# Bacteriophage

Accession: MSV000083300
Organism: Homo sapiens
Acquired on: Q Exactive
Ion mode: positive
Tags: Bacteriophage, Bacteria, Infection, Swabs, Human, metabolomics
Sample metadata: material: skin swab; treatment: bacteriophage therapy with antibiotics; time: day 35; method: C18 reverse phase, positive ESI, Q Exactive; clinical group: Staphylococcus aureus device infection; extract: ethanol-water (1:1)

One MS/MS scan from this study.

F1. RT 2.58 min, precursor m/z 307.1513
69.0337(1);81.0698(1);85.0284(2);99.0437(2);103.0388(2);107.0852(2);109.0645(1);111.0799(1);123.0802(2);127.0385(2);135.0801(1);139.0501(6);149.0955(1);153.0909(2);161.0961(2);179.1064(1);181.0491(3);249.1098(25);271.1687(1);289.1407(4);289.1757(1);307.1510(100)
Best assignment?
C15H24NaO5+; most likely C15H24O5 as [M+Na]+. No structure assigned.
Assigned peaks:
- 69.0337 = C4H5O+
- 81.0698 = C6H9+
- 85.0284 = C4H5O2+
- 99.0437 = C5H7O2+
- 103.0388 = C4H7O3+
- 107.0852 = C8H11+
- 109.0645 = C7H9O+
- 111.0799 = C7H11O+
- 123.0802 = C8H11O+
- 127.0385 = C6H7O3+
- 135.0801 = C9H11O+
- 149.0955 = C10H13O+
- 153.0909 = C9H13O2+
- 161.0961 = C11H13O+
- 179.1064 = C11H15O2+
- 181.0491 = C9H9O4+
- 249.1098 = C12H18NaO4+ loss of C3H6O
- 289.1407 = C15H22NaO4+ loss of H2O
- 307.1510 = C15H24NaO5+ precursor
